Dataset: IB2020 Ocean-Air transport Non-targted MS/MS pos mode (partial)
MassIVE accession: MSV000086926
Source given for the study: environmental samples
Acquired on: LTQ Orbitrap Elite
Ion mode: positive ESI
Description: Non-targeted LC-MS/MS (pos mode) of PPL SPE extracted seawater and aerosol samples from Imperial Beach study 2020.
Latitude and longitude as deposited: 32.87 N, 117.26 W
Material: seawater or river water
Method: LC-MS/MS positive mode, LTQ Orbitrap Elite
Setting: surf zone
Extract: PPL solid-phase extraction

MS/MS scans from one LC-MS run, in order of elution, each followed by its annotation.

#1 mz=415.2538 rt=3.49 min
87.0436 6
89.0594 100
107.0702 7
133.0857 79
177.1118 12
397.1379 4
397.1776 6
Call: Fragments: 177.1118 C8H17O4+, 133.0857 C6H13O3+, 89.0594 C4H9O2+. Nonaethylene glycol, OCCOCCOCCOCCOCCOCCOCCOCCOCCO or a close isomer (C18H38O10, [M+H]+). Estimated probability 0.91.
Candidates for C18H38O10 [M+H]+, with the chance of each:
  Nonaethylene glycol, OCCOCCOCCOCCOCCOCCOCCOCCOCCO 0.45
  something else 0.55

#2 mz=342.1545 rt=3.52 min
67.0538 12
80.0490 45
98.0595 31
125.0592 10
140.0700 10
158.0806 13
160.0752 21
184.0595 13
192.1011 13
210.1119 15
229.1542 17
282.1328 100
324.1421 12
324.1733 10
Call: Peaks explained: 282.1328 C14H20NO5+, 160.0752 C10H10NO+, 98.0595 C5H8NO+, 80.0490 C5H6N+. Ion formula C16H24NO7+; adduct and structure open. Estimated probability 0.99.

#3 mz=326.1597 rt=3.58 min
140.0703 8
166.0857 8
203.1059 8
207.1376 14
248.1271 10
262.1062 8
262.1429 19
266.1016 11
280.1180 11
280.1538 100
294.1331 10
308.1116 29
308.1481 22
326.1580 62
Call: Ion C16H24NO6+, likely [M+H]+ of C16H23NO6; structure open. Estimated probability 0.95.
Candidates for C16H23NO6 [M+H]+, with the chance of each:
  COC(=O)CC1C(C(C)=CC=CC(C)C(=O)O)CNC1C(=O)O (in silico) 0.09
  CC(=CC=CC(C)(C)C(=O)O)C1CNC(C(=O)O)C1CC(=O)O 0.06
  COC(=O)C(C)C=CC=C(C)C1CNC(C(=O)O)C1CC(=O)O (in silico) 0.03
  something else 0.82

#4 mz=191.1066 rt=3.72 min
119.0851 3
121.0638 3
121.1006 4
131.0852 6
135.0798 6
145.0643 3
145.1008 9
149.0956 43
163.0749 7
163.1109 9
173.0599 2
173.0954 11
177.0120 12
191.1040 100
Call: Fragments: 173.0954 C12H13O+, 163.1109 C11H15O+, 163.0749 C10H11O2+, 149.0956 C10H13O+, 145.1008 C11H13+, 135.0798 C9H11O+. Ion formula C12H15O2+; adduct and structure open. Possibly formed in the source. Estimated probability 1.00.

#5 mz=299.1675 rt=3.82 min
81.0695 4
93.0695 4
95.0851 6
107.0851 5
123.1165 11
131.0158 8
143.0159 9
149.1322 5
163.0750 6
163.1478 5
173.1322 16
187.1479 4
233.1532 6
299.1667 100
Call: Assigned ions: 173.1322 C13H17+, 143.0159 C6H7O2S+, 131.0158 C5H7O2S+, 123.1165 C9H15+. Tentative composition C16H27O3S+. Estimated probability 0.75.

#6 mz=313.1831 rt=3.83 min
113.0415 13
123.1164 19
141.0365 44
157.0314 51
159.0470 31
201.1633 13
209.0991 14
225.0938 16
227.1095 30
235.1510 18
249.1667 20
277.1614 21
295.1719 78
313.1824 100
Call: Fragments: 295.1719 C17H27O2S+, 277.1614 C17H25OS+, 227.1095 C12H19O2S+, 159.0470 C7H11O2S+, 157.0314 C7H9O2S+, 141.0365 C7H9OS+. Tentative composition C17H29O3S+. Estimated probability 0.58.

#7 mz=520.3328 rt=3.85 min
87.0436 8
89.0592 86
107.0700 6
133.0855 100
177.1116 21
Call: Assigned ions: 177.1116 C8H17O4+, 133.0855 C6H13O3+, 89.0592 C4H9O2+. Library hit: undecaethylene glycol; C22H46O12; [M+NH4]+; C(CO)OCCOCCOCCOCCOCCOCCOCCOCCOCCOCCO.

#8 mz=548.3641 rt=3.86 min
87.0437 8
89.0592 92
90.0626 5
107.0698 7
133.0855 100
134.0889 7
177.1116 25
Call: Peaks explained: 177.1116 C8H17O4+, 133.0855 C6H13O3+, 107.0698 C4H11O3+, 89.0592 C4H9O2+, 87.0437 C4H7O2+. Ion C24H54NO12+, likely [M+NH4]+ of C24H50O12; structure open. Class: Organooxygen compounds. Estimated probability 0.95.
Candidates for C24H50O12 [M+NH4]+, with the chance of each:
  CCOCCOCCOCCOCCOCCOCCOCCOCCOCCOCCOCCO (in silico) 0.13
  something else 0.87

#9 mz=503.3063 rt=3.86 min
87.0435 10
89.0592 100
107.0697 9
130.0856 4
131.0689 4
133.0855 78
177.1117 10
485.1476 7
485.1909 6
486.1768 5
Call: Fragments: 177.1117 C8H17O4+, 133.0855 C6H13O3+, 131.0689 C6H11O3+, 107.0697 C4H11O3+, 89.0592 C4H9O2+, 87.0435 C4H7O2+. Putatively undecaethylene glycol (C22H46O12, [M+H]+): OCCOCCOCCOCCOCCOCCOCCOCCOCCOCCOCCO

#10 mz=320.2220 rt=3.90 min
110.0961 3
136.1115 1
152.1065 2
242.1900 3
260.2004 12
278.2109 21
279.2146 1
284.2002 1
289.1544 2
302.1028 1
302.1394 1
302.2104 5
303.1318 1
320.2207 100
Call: Assigned ions: 302.2104 C19H28NO2+, 278.2109 C17H28NO2+, 260.2004 C17H26NO+, 242.1900 C17H24N+, 152.1065 C9H14NO+, 110.0961 C7H12N+. Ion formula C19H30NO3+; adduct and structure open. Estimated probability 1.00.

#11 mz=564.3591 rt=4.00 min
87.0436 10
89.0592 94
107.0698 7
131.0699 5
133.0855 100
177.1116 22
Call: Peaks explained: 177.1116 C8H17O4+, 133.0855 C6H13O3+, 131.0699 C6H11O3+, 89.0592 C4H9O2+, 87.0436 C4H7O2+. Formula C24H50O13, ion [M+NH4]+. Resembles dodecaethylene glycol (OCCOCCOCCOCCOCCOCCOCCOCCOCCOCCOCCOCCO) but not peak for peak; possibly an isomer.

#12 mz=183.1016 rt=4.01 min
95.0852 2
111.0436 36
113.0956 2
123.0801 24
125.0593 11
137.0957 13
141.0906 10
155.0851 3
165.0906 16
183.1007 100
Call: Assigned ions: 123.0801 C8H11O+, 111.0436 C6H7O2+. Ion C10H15O3+, likely [M+H]+ of C10H14O3; structure open. Estimated probability 0.70.

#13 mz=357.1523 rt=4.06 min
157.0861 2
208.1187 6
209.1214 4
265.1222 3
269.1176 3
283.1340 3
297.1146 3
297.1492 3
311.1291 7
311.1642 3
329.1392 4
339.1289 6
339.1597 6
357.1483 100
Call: Not annotated.

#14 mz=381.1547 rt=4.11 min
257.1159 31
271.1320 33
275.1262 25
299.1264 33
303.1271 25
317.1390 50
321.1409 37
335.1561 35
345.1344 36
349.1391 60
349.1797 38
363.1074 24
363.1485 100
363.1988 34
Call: Not annotated.

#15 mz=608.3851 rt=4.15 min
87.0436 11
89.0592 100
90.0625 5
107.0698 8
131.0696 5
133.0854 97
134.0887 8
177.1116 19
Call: Fragment formulas: 177.1116 C8H17O4+, 133.0854 C6H13O3+, 89.0592 C4H9O2+. Formula C26H54O14, ion [M+NH4]+. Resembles HO-PEG13-OH (OCCOCCOCCOCCOCCOCCOCCOCCOCCOCCOCCOCCOCCO) but not peak for peak; possibly an isomer.

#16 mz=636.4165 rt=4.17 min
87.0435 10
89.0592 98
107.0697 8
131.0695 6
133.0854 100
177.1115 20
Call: Main product ions: 177.1115 C8H17O4+, 133.0854 C6H13O3+, 131.0695 C6H11O3+, 107.0697 C4H11O3+, 89.0592 C4H9O2+, 87.0435 C4H7O2+. Ion C28H62NO14+, likely [M+NH4]+ of C28H58O14; structure open. Estimated probability 0.94.
Candidates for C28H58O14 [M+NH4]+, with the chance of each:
  CCOCCOCCOCCOCCOCCOCCOCCOCCOCCOCCOCCOCCOCCO 0.19
  OCCOCCOCCOCCOCCOCCOCCCCOCCOCCOCCOCCOCCOCCO (in silico) 0.13
  something else 0.68

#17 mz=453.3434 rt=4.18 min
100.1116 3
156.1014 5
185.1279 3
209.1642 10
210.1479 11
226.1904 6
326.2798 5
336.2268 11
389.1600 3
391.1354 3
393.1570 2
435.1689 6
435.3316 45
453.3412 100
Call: Assigned ions: 435.3316 C24H43N4O3+, 336.2268 C18H30N3O3+, 210.1479 C12H20NO2+. Ion C24H45N4O4+, likely [M+H]+ of C24H44N4O4; structure open. Estimated probability 0.89.
Candidates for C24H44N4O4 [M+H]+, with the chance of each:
  O=C1CCCCC(=O)NCCCCCCNC(=O)CCCCC(=O)NCCCCCCN1 0.34
  something else 0.66

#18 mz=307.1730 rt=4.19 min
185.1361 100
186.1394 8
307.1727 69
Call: Unassigned.

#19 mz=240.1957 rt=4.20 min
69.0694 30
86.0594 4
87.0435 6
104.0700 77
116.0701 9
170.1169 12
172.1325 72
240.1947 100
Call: Peaks explained: 172.1325 C9H18NO2+, 104.0700 C4H10NO2+. Ion formula C14H26NO2+; adduct and structure open. Estimated probability 0.98.

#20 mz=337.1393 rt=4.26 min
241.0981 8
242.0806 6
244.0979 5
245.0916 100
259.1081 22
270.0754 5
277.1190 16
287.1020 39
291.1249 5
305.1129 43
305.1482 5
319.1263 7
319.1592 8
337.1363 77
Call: Ion formula C16H21N2O6+; adduct and structure open. Estimated probability 0.94.

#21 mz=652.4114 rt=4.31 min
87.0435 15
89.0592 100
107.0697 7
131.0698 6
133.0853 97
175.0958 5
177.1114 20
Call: Fragments: 177.1114 C8H17O4+, 133.0853 C6H13O3+, 89.0592 C4H9O2+, 87.0435 C4H7O2+. [M+NH4]+ of C28H58O15. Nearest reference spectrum HO-PEG14-OH, C(COCCOCCOCCOCCOCCOCCOCCOCCO)OCCOCCOCCOCCOCCO; the fit is partial, so an isomer is as likely.

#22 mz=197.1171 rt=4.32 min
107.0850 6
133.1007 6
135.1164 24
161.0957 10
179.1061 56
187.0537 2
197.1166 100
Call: Losses: H2O (water) to 179.1061, H4O2 (two waters) to 161.0957. Level 2: Loliolide | C11H16O3 | [M+H]+ | CC1(C)CC(O)CC2(C)OC(=O)C=C12

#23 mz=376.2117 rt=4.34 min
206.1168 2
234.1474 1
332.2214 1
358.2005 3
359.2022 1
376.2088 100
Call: Assigned ions: 358.2005 C21H28NO4+, 206.1168 C12H16NO2+. Ion C21H30NO5+, likely [M+H]+ of C21H29NO5; structure open. Estimated probability 0.78.
Candidates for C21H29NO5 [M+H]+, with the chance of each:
  CCC1C2C(CCCN3C(C4CCC(=O)O4)CCC23)OC12C=C(C)C(=O)O2 0.46
  something else 0.54

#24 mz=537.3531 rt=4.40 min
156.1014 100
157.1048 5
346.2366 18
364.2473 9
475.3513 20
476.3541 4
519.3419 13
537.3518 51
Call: Peaks explained: 475.3513 C28H47N2O4+, 156.1014 C8H14NO2+. Tentative composition C29H49N2O7+. Estimated probability 0.85.

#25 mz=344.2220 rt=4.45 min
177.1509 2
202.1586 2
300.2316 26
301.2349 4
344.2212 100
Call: Peaks explained: 300.2316 C20H30NO+, 202.1586 C14H20N+. Ion formula C21H30NO3+; adduct and structure open. Estimated probability 1.00.
Candidates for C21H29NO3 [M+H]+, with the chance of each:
  CCc1cc(CCC2(C3CCCC3)CC(=O)CC(=O)O2)cc(CC)n1 0.30
  something else 0.70

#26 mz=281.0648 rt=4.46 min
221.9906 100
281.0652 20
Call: Ion formula C13H18BrN2+; adduct and structure open. Estimated probability 0.99.
Candidates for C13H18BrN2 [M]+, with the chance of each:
  2-(5-bromo-1H-indol-3-yl)ethyl-trimethylazanium, C[N+](C)(C)CCc1c[nH]c2ccc(Br)cc12 0.07
  C[N+](C)(C)CCc1c[nH]c2cc(Br)ccc12 (in silico) 0.06
  something else 0.87

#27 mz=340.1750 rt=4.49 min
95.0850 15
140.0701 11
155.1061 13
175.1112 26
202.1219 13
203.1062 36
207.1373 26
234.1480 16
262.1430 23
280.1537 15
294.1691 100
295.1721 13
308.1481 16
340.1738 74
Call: Assigned ions: 294.1691 C16H24NO4+, 207.1373 C13H19O2+, 203.1062 C13H15O2+. Ion C17H26NO6+, likely [M+H]+ of C17H25NO6; structure open. Estimated probability 0.98.

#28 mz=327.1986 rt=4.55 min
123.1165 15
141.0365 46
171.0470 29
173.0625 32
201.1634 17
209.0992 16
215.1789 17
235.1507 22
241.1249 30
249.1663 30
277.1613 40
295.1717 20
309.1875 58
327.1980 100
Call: Peaks explained: 309.1875 C18H29O2S+, 141.0365 C7H9OS+. Ion formula C18H31O3S+; adduct and structure open. Estimated probability 0.97.

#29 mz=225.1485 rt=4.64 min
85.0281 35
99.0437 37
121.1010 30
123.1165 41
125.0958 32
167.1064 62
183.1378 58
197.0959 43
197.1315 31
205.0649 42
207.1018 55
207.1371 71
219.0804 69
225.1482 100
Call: Fragments: 207.1371 C13H19O2+, 167.1064 C10H15O2+. Ion formula C13H21O3+; adduct and structure open. Estimated probability 0.98.

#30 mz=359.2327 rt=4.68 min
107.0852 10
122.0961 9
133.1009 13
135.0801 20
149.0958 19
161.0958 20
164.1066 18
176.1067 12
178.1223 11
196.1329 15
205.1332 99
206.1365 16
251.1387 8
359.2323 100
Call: Ion formula C21H31N2O3+; adduct and structure open. Estimated probability 0.93.

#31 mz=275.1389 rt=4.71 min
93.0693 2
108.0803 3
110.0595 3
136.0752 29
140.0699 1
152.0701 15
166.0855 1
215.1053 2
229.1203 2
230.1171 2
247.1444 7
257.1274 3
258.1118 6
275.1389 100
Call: Peaks explained: 258.1118 C15H16NO3+, 152.0701 C8H10NO2+, 136.0752 C8H10NO+, 108.0803 C7H10N+. Ion C15H19N2O3+, likely [M+H]+ of C15H18N2O3; structure open. Estimated probability 0.96.

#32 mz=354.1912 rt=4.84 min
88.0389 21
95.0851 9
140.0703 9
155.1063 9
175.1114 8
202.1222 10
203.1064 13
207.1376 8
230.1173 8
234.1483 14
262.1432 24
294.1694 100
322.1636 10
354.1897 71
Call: Fragments: 294.1694 C16H24NO4+, 262.1432 C15H20NO3+, 88.0389 C3H6NO2+. Ion C18H28NO6+, likely [M+H]+ of C18H27NO6; structure open. Estimated probability 0.95.
Candidates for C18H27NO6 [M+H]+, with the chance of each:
  COC(=O)CC1C(C(C)=CC=CC(C)C(=O)OC)CNC1C(=O)OC (in silico) 0.14
  something else 0.86

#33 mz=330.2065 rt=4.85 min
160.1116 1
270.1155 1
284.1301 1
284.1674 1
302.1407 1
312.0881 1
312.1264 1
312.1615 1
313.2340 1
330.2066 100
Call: Not annotated.
